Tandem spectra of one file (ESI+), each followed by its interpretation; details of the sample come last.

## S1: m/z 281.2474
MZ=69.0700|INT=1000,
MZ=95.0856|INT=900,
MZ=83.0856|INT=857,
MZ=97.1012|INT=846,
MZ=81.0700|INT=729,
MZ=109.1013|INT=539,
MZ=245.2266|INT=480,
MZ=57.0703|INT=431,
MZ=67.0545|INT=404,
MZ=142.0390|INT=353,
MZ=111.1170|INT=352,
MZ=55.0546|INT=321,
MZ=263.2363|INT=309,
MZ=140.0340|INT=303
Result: The ion is C18H33O2+. Class: Fatty Acyls. Eluted at 11.8 min.
Fragment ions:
55.0546 = C4H7+
57.0703 = C4H9+
67.0545 = C5H7+
69.0700 = C5H9+
81.0700 = C6H9+
83.0856 = C6H11+
95.0856 = C7H11+
97.1012 = C7H13+
109.1013 = C8H13+
111.1170 = C8H15+
245.2266 = C18H29+ loss of 2 H2O
263.2363 = C18H31O+ loss of H2O

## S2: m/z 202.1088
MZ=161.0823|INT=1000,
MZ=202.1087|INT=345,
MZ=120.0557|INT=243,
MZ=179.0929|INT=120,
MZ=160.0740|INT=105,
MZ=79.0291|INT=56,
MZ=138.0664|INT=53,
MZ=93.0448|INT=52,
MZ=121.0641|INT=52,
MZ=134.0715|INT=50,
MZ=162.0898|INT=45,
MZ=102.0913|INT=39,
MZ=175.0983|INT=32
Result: The ion is C10H12N5+. Eluted at 11.8 min.
Fragment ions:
79.0291 = C4H3N2+
93.0448 = C5H5N2+
120.0557 = C6H6N3+ loss of C4H6N2
134.0715 = C7H8N3+ loss of C3H4N2
160.0740 = C8H8N4+•
161.0823 = C8H9N4+ loss of C2H3N
202.1087 = C10H12N5+ precursor

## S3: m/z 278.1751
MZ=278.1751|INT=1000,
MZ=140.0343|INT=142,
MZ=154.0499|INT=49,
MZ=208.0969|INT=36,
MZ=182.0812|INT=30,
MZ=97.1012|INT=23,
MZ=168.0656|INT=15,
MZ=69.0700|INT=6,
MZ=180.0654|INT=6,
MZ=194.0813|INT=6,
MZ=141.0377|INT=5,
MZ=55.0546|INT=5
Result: The ion is C16H24NO3+. Eluted at 11.8 min.
Fragment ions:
69.0700 = C5H9+
97.1012 = C7H13+
140.0343 = C6H6NO3+
154.0499 = C7H8NO3+
168.0656 = C8H10NO3+
180.0654 = C9H10NO3+ loss of C7H14
182.0812 = C9H12NO3+ loss of C7H12
194.0813 = C10H12NO3+ loss of C6H12
208.0969 = C11H14NO3+ loss of C5H10
278.1751 = C16H24NO3+ precursor

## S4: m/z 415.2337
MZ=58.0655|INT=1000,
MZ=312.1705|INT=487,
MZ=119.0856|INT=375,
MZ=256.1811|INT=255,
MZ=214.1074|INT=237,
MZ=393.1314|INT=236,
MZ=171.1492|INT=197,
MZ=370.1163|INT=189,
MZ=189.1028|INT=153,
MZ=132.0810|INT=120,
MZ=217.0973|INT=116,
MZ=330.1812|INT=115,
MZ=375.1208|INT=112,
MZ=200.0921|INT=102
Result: Tentative: Tentoxin (C22H30N4O4, [M+H]+), CC(C)CC1NC(=O)C(C)N(C)C(=O)CNC(=O)C(=Cc2ccccc2)N(C)C1=O, or a close isomer. Eluted at 11.8 min.
Fragment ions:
58.0655 = C3H8N+
132.0810 = C9H10N+
171.1492 = C9H19N2O+
189.1028 = C11H13N2O+
217.0973 = C12H13N2O2+
256.1811 = C16H22N3+
312.1705 = C18H22N3O2+
330.1812 = C18H24N3O3+ loss of C4H7NO

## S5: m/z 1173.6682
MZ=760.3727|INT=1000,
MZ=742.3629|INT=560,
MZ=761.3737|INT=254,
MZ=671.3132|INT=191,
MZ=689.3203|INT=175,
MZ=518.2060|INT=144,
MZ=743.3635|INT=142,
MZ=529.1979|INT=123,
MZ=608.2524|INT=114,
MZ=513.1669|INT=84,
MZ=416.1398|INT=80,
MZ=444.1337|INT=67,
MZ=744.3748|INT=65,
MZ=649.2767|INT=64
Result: No confident match or formula. Eluted at 11.8 min.

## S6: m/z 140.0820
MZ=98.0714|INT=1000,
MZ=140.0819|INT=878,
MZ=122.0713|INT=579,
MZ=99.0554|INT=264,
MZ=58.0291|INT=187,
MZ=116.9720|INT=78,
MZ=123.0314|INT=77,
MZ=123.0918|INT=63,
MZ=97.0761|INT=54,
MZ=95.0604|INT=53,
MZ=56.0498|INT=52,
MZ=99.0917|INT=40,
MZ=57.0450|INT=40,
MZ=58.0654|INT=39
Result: C6H10N3O+; most likely C6H9N3O as [M+H]+. No structure assigned. Eluted at 11.8 min.
Fragment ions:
56.0498 = C3H6N+ loss of C3H4N2O
58.0291 = C2H4NO+ loss of C4H6N2
95.0604 = C5H7N2+ loss of CH3NO
97.0761 = C5H9N2+ loss of HNCO
98.0714 = C4H8N3+ loss of C2H2O
99.0554 = C4H7N2O+ loss of C2H3N
122.0713 = C6H8N3+ loss of H2O
140.0819 = C6H10N3O+ precursor

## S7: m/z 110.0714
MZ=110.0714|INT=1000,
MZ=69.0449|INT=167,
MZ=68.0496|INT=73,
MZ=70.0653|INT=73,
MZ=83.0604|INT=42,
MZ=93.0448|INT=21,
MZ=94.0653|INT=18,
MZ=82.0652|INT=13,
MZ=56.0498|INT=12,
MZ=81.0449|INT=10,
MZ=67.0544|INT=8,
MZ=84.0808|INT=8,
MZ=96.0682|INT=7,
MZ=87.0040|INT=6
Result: The ion is C5H8N3+. Eluted at 11.8 min.
Fragment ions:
56.0498 = C3H6N+ loss of C2H2N2
68.0496 = C4H6N+ loss of CH2N2
69.0449 = C3H5N2+ loss of C2H3N
70.0653 = C4H8N+ loss of CN2
81.0449 = C4H5N2+ loss of CH3N
83.0604 = C4H7N2+ loss of HCN
93.0448 = C5H5N2+ loss of NH3
110.0714 = C5H8N3+ precursor

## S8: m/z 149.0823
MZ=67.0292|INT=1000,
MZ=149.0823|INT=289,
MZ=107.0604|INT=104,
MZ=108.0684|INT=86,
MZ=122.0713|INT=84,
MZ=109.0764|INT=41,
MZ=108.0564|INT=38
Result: The ion is C7H9N4+. Eluted at 11.8 min.
Fragment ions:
67.0292 = C3H3N2+ loss of C4H6N2
107.0604 = C6H7N2+ loss of CH2N2
109.0764 = C6H9N2+ loss of CN2
122.0713 = C6H8N3+ loss of HCN
149.0823 = C7H9N4+ precursor

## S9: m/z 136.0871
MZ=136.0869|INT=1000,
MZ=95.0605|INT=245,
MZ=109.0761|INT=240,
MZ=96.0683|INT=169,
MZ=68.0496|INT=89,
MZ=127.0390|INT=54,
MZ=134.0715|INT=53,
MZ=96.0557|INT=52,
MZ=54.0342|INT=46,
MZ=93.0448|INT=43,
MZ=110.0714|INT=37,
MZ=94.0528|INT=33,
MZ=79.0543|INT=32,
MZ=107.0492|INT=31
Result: The ion is C7H10N3+. Eluted at 11.8 min.
Fragment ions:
54.0342 = C3H4N+ loss of C4H6N2
68.0496 = C4H6N+ loss of C3H4N2
79.0543 = C6H7+ loss of CH3N3
93.0448 = C5H5N2+ loss of C2H5N
94.0528 = C5H6N2+•
95.0605 = C5H7N2+ loss of C2H3N
96.0557 = C4H6N3+ loss of C3H4
109.0761 = C6H9N2+ loss of HCN
110.0714 = C5H8N3+ loss of C2H2
136.0869 = C7H10N3+ precursor

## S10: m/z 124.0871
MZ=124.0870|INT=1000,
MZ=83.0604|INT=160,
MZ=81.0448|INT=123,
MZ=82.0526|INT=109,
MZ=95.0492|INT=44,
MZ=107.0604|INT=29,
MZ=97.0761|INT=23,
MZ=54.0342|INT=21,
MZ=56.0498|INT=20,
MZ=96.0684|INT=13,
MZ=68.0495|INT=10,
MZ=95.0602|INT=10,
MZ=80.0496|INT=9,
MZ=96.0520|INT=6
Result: The ion is C6H10N3+. Eluted at 11.8 min.
Fragment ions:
54.0342 = C3H4N+ loss of C3H6N2
56.0498 = C3H6N+ loss of C3H4N2
68.0495 = C4H6N+ loss of C2H4N2
80.0496 = C5H6N+ loss of CH4N2
81.0448 = C4H5N2+ loss of C2H5N
83.0604 = C4H7N2+ loss of C2H3N
95.0602 = C5H7N2+ loss of CH3N
97.0761 = C5H9N2+ loss of HCN
107.0604 = C6H7N2+ loss of NH3
124.0870 = C6H10N3+ precursor

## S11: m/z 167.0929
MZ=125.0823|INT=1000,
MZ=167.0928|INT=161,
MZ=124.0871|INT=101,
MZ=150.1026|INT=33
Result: C7H11N4O+; most likely C7H10N4O as [M+H]+. No structure assigned. Class: Organonitrogen compounds. Eluted at 11.8 min.
Fragment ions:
124.0871 = C6H10N3+ loss of HNCO
125.0823 = C5H9N4+ loss of C2H2O
167.0928 = C7H11N4O+ precursor
Structure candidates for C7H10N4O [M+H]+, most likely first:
0.06 CC(=O)Nc1nc(C)nc(C)n1 (in silico)
0.05 CC(=O)Nc1nnc(C)c(C)n1 (in silico)
0.04 N-[6-(methylamino)pyrimidin-4-yl]acetamide, CNc1cc(NC(C)=O)ncn1
0.85 other

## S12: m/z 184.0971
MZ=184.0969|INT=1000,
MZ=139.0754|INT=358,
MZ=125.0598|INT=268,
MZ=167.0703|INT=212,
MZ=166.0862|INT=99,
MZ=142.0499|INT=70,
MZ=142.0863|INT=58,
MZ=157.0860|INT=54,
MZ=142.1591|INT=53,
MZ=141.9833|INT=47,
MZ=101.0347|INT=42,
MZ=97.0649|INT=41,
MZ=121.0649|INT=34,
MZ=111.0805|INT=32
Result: The ion is C9H14NO3+. Eluted at 11.9 min.
Fragment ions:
97.0649 = C6H9O+ loss of C3H5NO2
111.0805 = C7H11O+ loss of C2H3NO2
121.0649 = C8H9O+ loss of CH5NO2
125.0598 = C7H9O2+ loss of C2H5NO
139.0754 = C8H11O2+ loss of CH3NO
142.0499 = C6H8NO3+ loss of C3H6
142.0863 = C7H12NO2+ loss of C2H2O
157.0860 = C8H13O3+ loss of HCN
166.0862 = C9H12NO2+ loss of H2O
167.0703 = C9H11O3+ loss of NH3
184.0969 = C9H14NO3+ precursor
Structure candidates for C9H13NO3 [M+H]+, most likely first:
0.10 3-Aipta, CC(=O)C1=C(O)C(C(C)C)NC1=O
0.90 other

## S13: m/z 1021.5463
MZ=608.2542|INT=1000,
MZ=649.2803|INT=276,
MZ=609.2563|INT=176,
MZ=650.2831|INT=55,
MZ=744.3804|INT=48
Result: Unknown. Eluted at 11.9 min.

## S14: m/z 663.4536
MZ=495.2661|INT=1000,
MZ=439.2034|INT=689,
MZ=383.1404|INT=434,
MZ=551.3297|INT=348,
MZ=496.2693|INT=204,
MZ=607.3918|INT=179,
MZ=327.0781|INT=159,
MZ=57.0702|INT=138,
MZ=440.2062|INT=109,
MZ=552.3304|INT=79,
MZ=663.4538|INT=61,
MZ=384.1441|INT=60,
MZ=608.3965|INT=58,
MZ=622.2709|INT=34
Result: [M+H]+, C42H63O4P, CC(C)(C)c1ccc(OP(=O)(Oc2ccc(C(C)(C)C)cc2C(C)(C)C)Oc2ccc(C(C)(C)C)cc2C(C)(C)C)c(C(C)(C)C)c1, Tris(2,4-di-tert-butylphenyl)phosphate [level 2]. Class: Organic acids and derivatives > Organic phosphoric acids and derivatives. Eluted at 11.9 min.
Fragment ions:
327.0781 = C18H16O4P+
383.1404 = C22H24O4P+
439.2034 = C26H32O4P+
495.2661 = C30H40O4P+
551.3297 = C34H48O4P+
607.3918 = C38H56O4P+ loss of C4H8
663.4538 = C42H64O4P+ precursor

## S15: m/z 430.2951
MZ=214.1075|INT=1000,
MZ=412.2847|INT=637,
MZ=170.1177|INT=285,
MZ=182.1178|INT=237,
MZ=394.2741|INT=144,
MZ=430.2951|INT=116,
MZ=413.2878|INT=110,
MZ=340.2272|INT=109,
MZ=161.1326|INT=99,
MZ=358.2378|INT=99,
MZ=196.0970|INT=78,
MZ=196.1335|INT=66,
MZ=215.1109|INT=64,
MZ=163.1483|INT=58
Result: C26H39NO4, [M+H]+, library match (level 2). SMILES CC1(C2C=CC3CC(C)CC(C)C3C2C(=O)c2c(O)c(C(C)CC)n(C)c2O)OC1C A positional isomer or stereoisomer could give the same spectrum. Eluted at 11.9 min.
Fragment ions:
161.1326 = C12H17+
163.1483 = C12H19+
170.1177 = C9H16NO2+ (piece *c1c(O)c(C(C)CC)n(C)c1O)
182.1178 = C10H16NO2+
196.0970 = C10H14NO3+ (piece *C(=O)c1c(O)c(C(C)CC)n(C)c1O)
196.1335 = C11H18NO2+
214.1075 = C10H16NO4+
340.2272 = C22H30NO2+ loss of C4H10O2
358.2378 = C22H32NO3+ (piece *C1C=CC2CC(C)CC(C)C2C1C(=O)c1c(O)c(C(C)CC)n(C)c1O)
394.2741 = C26H36NO2+ loss of 2 H2O
412.2847 = C26H38NO3+ loss of H2O
430.2951 = C26H40NO4+ precursor

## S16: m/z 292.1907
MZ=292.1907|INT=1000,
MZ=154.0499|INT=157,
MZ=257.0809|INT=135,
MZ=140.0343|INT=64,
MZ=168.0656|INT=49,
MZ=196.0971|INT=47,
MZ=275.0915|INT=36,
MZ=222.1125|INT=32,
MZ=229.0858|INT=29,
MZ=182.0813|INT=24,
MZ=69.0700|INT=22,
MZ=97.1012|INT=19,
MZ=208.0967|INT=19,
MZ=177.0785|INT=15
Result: C17H26NO3+; most likely C17H25NO3 as [M+H]+. No structure assigned. Eluted at 11.9 min.
Fragment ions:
69.0700 = C5H9+
97.1012 = C7H13+
140.0343 = C6H6NO3+
154.0499 = C7H8NO3+
168.0656 = C8H10NO3+
182.0813 = C9H12NO3+
196.0971 = C10H14NO3+ loss of C7H12
208.0967 = C11H14NO3+ loss of C6H12
222.1125 = C12H16NO3+ loss of C5H10
292.1907 = C17H26NO3+ precursor
Structure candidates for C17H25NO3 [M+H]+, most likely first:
0.22 Fusaricide, CCC1Oc2ccn(O)c(=O)c2C2C(C)CC(C)CC12C
0.03 Chromenopyridin A, COn1ccc2c(c1=O)C1C(C)CC(C)CC1(C)C(C)O2
0.03 CCC1CC(C)CC2(C)C(C)Oc3ccn(O)c(=O)c3C12 (in silico)
0.72 other

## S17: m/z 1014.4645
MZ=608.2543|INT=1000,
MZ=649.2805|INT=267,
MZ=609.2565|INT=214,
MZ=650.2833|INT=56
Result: Unknown. Eluted at 11.9 min.

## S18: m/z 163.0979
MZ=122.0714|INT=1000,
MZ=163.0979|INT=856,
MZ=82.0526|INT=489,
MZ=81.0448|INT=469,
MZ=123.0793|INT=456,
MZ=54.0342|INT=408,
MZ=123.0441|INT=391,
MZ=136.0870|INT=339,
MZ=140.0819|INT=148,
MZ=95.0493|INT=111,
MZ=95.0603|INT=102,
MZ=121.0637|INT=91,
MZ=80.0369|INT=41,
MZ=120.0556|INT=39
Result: The ion is C8H11N4+. Eluted at 11.9 min.
Fragment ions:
54.0342 = C3H4N+
81.0448 = C4H5N2+ loss of C4H6N2
95.0603 = C5H7N2+ loss of C3H4N2
122.0714 = C6H8N3+ loss of C2H3N
123.0793 = C6H9N3+•
136.0870 = C7H10N3+ loss of HCN
163.0979 = C8H11N4+ precursor

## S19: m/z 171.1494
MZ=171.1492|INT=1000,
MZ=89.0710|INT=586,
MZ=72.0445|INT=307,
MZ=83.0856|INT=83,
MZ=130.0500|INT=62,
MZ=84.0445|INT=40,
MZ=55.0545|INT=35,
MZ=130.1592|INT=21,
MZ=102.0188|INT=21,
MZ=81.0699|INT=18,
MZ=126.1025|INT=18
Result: C9H19N2O+; most likely C9H18N2O as [M+H]+. No structure assigned. Eluted at 11.9 min.
Fragment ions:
55.0545 = C4H7+
72.0445 = C3H6NO+ loss of C6H13N
83.0856 = C6H11+ loss of C3H8N2O
84.0445 = C4H6NO+ loss of C5H13N
89.0710 = C3H9N2O+ loss of C6H10
171.1492 = C9H19N2O+ precursor
Structure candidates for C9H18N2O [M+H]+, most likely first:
0.14 3-Cyclohexyl-1,1-dimethylurea, CN(C)C(=O)NC1CCCCC1
0.86 other

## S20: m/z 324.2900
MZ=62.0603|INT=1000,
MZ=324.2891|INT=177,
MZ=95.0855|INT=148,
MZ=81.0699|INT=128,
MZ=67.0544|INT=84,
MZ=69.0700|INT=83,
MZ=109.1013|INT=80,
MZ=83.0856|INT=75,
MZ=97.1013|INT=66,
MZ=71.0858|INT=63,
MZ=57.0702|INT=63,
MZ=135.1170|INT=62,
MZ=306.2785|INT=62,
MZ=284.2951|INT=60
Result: [M+H]+ of NAE 18:2, C20H37NO2. Eluted at 11.9 min.
Fragment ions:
57.0702 = C4H9+
62.0603 = C2H8NO+
67.0544 = C5H7+
69.0700 = C5H9+
71.0858 = C5H11+
81.0699 = C6H9+
83.0856 = C6H11+
95.0855 = C7H11+
97.1013 = C7H13+
109.1013 = C8H13+
135.1170 = C10H15+
306.2785 = C20H36NO+ loss of H2O
324.2891 = C20H38NO2+ precursor

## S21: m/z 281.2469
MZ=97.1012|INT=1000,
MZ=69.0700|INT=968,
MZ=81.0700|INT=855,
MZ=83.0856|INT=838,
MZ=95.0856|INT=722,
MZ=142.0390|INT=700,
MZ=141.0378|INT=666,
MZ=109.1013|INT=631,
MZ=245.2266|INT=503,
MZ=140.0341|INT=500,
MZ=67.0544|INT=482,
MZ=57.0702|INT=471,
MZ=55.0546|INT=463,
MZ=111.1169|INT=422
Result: The ion is C18H33O2+. Class: Fatty Acyls. Eluted at 12.0 min.
Fragment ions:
55.0546 = C4H7+
57.0702 = C4H9+
67.0544 = C5H7+
69.0700 = C5H9+
81.0700 = C6H9+
83.0856 = C6H11+
95.0856 = C7H11+
97.1012 = C7H13+
109.1013 = C8H13+
111.1169 = C8H15+
245.2266 = C18H29+ loss of 2 H2O

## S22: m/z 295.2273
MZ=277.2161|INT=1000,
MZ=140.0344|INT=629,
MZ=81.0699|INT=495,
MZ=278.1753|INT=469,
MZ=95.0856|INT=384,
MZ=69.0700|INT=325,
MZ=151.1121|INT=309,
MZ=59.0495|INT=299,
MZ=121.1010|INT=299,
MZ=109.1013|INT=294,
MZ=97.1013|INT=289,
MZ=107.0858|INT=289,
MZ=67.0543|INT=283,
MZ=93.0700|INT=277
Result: C18H31O3+; most likely C18H30O3 as [M+H]+. No structure assigned. Eluted at 12.0 min.
Fragment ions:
59.0495 = C3H7O+
67.0543 = C5H7+
69.0700 = C5H9+
81.0699 = C6H9+
93.0700 = C7H9+
95.0856 = C7H11+
97.1013 = C7H13+
107.0858 = C8H11+
109.1013 = C8H13+
121.1010 = C9H13+
151.1121 = C10H15O+
277.2161 = C18H29O2+ loss of H2O

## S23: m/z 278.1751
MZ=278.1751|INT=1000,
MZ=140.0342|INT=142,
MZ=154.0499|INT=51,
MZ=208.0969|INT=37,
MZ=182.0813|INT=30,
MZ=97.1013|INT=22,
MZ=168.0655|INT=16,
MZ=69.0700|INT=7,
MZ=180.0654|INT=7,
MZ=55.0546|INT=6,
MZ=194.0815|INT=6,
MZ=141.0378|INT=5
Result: The ion is C16H24NO3+. Eluted at 12.0 min.
Fragment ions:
55.0546 = C4H7+
69.0700 = C5H9+
97.1013 = C7H13+
140.0342 = C6H6NO3+
154.0499 = C7H8NO3+
168.0655 = C8H10NO3+
180.0654 = C9H10NO3+ loss of C7H14
182.0813 = C9H12NO3+ loss of C7H12
194.0815 = C10H12NO3+ loss of C6H12
208.0969 = C11H14NO3+ loss of C5H10
278.1751 = C16H24NO3+ precursor

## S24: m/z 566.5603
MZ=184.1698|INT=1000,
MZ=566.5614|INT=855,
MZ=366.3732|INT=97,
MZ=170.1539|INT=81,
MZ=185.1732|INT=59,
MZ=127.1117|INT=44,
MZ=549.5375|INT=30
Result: C35H72N3O2+; most likely C35H71N3O2 as [M+H]+. No structure assigned. Eluted at 12.0 min.
Fragment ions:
127.1117 = C8H15O+
170.1539 = C10H20NO+
184.1698 = C11H22NO+
366.3732 = C24H48NO+
566.5614 = C35H72N3O2+ precursor
Structure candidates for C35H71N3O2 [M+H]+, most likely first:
0.14 CCCCCCCCCCCCCCCCCCCC(=O)NCCCCNCCCNC(=O)CCCCCCC (in silico)
0.86 other

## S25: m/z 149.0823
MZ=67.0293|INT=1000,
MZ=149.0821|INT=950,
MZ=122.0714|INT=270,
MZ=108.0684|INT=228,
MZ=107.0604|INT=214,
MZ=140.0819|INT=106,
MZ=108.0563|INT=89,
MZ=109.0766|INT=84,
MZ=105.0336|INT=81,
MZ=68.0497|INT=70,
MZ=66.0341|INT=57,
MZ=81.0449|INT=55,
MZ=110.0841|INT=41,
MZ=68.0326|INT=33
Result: The ion is C7H9N4+. Eluted at 12.0 min.
Fragment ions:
66.0341 = C4H4N+ loss of C3H5N3
67.0293 = C3H3N2+ loss of C4H6N2
68.0497 = C4H6N+ loss of C3H3N3
81.0449 = C4H5N2+ loss of C3H4N2
107.0604 = C6H7N2+ loss of CH2N2
108.0563 = C5H6N3+ loss of C2H3N
108.0684 = C6H8N2+•
109.0766 = C6H9N2+ loss of CN2
122.0714 = C6H8N3+ loss of HCN
149.0821 = C7H9N4+ precursor

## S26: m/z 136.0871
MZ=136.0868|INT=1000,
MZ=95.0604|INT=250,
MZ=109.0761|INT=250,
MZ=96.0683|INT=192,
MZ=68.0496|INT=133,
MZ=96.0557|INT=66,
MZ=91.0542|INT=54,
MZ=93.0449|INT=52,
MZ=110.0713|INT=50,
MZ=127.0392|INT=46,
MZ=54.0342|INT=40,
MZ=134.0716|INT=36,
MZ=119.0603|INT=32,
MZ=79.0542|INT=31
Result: The ion is C7H10N3+. Eluted at 12.0 min.
Fragment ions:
54.0342 = C3H4N+ loss of C4H6N2
68.0496 = C4H6N+ loss of C3H4N2
79.0542 = C6H7+ loss of CH3N3
93.0449 = C5H5N2+ loss of C2H5N
95.0604 = C5H7N2+ loss of C2H3N
96.0557 = C4H6N3+ loss of C3H4
109.0761 = C6H9N2+ loss of HCN
110.0713 = C5H8N3+ loss of C2H2
119.0603 = C7H7N2+ loss of NH3
136.0868 = C7H10N3+ precursor

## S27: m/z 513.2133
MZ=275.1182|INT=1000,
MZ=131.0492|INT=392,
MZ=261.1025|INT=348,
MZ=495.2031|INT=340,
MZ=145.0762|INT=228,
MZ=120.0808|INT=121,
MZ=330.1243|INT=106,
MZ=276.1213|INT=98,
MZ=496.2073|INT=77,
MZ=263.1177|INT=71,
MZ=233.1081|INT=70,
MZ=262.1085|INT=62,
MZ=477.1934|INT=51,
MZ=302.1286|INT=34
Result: C29H29N4O5+; most likely C29H28N4O5 as [M+H]+. No structure assigned. Class: Carboxylic acids and derivatives. Eluted at 12.0 min.
Fragment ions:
120.0808 = C8H10N+
131.0492 = C9H7O+
145.0762 = C9H9N2+
233.1081 = C16H13N2+
261.1025 = C17H13N2O+
263.1177 = C17H15N2O+
275.1182 = C18H15N2O+
330.1243 = C20H16N3O2+
477.1934 = C29H25N4O3+ loss of 2 H2O
495.2031 = C29H27N4O4+ loss of H2O

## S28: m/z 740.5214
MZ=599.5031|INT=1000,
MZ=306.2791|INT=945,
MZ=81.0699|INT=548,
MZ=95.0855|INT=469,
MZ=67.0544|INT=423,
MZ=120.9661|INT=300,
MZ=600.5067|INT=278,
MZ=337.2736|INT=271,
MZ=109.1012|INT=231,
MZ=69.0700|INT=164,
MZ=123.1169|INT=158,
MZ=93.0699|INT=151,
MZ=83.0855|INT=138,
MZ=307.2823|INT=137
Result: Level 3: PE 36:4 | C41H74NO8P | [M+H]+. Eluted at 12.1 min.
Fragment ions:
67.0544 = C5H7+
69.0700 = C5H9+
81.0699 = C6H9+
83.0855 = C6H11+
93.0699 = C7H9+
95.0855 = C7H11+
109.1012 = C8H13+
123.1169 = C9H15+
306.2791 = C20H36NO+
337.2736 = C21H37O3+
599.5031 = C39H67O4+

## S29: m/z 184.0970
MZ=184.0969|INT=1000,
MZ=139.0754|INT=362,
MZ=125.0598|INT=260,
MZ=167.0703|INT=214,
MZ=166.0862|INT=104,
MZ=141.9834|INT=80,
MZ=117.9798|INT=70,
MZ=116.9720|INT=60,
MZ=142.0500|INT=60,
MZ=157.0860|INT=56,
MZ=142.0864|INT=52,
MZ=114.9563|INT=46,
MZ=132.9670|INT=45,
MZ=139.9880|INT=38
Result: The ion is C9H14NO3+. Eluted at 12.1 min.
Fragment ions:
125.0598 = C7H9O2+ loss of C2H5NO
139.0754 = C8H11O2+ loss of CH3NO
142.0500 = C6H8NO3+ loss of C3H6
142.0864 = C7H12NO2+ loss of C2H2O
157.0860 = C8H13O3+ loss of HCN
166.0862 = C9H12NO2+ loss of H2O
167.0703 = C9H11O3+ loss of NH3
184.0969 = C9H14NO3+ precursor
Structure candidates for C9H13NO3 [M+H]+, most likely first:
0.10 3-Aipta, CC(=O)C1=C(O)C(C(C)C)NC1=O
0.90 other

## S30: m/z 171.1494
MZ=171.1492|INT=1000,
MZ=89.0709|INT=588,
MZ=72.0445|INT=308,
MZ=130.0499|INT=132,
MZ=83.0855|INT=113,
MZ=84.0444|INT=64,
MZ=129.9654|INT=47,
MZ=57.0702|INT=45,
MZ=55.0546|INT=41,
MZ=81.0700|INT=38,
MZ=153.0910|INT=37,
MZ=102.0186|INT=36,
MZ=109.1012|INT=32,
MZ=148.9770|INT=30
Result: C9H19N2O+; most likely C9H18N2O as [M+H]+. No structure assigned. Eluted at 12.1 min.
Fragment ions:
55.0546 = C4H7+
57.0702 = C4H9+
72.0445 = C3H6NO+ loss of C6H13N
81.0700 = C6H9+ loss of C3H10N2O
83.0855 = C6H11+ loss of C3H8N2O
84.0444 = C4H6NO+ loss of C5H13N
89.0709 = C3H9N2O+ loss of C6H10
109.1012 = C8H13+ loss of CH6N2O
171.1492 = C9H19N2O+ precursor
Structure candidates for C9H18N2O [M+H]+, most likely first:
0.14 3-Cyclohexyl-1,1-dimethylurea, CN(C)C(=O)NC1CCCCC1
0.86 other

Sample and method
Source given for the study: Alternaria
Mass spectrometer: Q Exactive
Material: fungal culture extract
Method: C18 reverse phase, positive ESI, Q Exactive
Time: 3 weeks
Extract: ethyl acetate
Title: Chemical and Genetic Fungal Diversity
Keywords: LCMS, ALTERNARIA
